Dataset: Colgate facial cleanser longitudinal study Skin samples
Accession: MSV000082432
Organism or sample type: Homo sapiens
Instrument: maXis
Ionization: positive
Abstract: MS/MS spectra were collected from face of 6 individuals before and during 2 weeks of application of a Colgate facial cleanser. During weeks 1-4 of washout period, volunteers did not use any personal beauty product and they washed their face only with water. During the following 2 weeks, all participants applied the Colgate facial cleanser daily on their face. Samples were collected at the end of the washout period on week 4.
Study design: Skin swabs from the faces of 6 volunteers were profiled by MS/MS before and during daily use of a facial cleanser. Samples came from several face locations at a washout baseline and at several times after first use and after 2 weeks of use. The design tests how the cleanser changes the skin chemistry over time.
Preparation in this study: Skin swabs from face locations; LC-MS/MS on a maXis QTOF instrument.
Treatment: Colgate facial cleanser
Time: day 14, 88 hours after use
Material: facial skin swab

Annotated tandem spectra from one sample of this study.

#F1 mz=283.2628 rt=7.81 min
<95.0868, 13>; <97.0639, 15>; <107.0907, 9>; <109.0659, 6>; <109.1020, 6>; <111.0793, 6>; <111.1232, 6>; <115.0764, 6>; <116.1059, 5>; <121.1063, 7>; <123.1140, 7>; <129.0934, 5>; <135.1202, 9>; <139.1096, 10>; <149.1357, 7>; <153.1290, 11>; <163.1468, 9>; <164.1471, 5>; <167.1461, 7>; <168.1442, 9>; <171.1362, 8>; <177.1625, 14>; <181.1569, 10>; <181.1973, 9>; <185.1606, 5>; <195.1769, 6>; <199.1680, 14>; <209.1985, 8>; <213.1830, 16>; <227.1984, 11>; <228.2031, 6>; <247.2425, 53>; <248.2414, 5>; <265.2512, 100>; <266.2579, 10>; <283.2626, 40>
The ion is C18H35O2+. Confidence 1.00.

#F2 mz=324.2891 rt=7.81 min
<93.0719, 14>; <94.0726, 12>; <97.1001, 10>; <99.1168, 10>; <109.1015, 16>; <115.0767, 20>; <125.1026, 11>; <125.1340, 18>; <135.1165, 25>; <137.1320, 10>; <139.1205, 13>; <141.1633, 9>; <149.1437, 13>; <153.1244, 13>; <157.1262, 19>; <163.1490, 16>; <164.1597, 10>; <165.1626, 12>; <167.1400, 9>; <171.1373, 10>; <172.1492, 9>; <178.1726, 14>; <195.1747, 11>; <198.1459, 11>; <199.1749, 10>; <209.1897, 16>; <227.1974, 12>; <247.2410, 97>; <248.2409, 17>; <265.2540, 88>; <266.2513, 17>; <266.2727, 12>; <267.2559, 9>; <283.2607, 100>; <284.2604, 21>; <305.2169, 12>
The ion is C20H38NO2+. Confidence 0.96.

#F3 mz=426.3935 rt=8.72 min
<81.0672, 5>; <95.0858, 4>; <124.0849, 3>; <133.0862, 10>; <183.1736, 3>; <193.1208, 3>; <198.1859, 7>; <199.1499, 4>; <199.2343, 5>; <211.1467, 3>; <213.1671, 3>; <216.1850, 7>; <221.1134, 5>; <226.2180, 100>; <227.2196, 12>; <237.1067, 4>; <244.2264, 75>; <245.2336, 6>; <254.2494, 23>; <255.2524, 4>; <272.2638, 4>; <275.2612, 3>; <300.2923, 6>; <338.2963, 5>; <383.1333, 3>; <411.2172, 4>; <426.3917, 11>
Ion C26H52NO3+, likely [M+H]+ of C26H51NO3; structure open. Likely class: Fatty Acyls. Confidence 0.93.

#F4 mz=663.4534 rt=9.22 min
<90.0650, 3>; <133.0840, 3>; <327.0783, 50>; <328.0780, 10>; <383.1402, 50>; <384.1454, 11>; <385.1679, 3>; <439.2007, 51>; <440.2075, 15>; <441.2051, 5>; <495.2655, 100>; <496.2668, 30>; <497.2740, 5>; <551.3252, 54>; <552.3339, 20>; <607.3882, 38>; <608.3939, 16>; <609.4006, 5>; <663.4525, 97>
C42H63O4P, seen as [M+H]+. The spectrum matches Tris(2,4-di-tert-butylphenyl)phosphate, CC(C)(C)c1ccc(OP(=O)(Oc2ccc(C(C)(C)C)cc2C(C)(C)C)Oc2ccc(C(C)(C)C)cc2C(C)(C)C)c(C(C)(C)C)c1 (MSI level 2). Belongs to Organic phosphoric acids and derivatives.

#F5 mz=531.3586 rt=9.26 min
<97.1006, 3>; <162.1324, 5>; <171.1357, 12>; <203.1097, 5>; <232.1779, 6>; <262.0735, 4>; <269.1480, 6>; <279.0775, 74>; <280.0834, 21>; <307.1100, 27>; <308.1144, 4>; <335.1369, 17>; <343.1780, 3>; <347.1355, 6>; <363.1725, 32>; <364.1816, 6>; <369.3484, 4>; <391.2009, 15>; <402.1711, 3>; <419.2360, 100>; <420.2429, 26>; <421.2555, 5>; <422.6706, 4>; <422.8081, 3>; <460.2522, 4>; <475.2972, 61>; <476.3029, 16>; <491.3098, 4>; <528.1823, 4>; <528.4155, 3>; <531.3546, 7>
Ion C32H52O4P+, likely [M+H]+ of C32H51O4P; structure open. Confidence 0.94.
Chance of each structure for C32H51O4P [M+H]+: CCOP(=O)(Oc1c(C(C)(C)C)cc(C)cc1C(C)(C)C)Oc1c(C(C)(C)C)cc(C)cc1C(C)(C)C (in silico) (0.09); bis(2,4-ditert-butyl-6-methylphenyl) ethyl phosphate, CCOP(=O)(Oc1c(C)cc(C(C)(C)C)cc1C(C)(C)C)Oc1c(C)cc(C(C)(C)C)cc1C(C)(C)C (0.08); not listed (0.83)

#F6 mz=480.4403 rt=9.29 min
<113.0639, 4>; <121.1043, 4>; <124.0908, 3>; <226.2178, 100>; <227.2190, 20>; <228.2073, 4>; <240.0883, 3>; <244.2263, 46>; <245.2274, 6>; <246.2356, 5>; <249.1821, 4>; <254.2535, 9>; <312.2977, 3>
The ion is C30H58NO3+. Confidence 0.98.
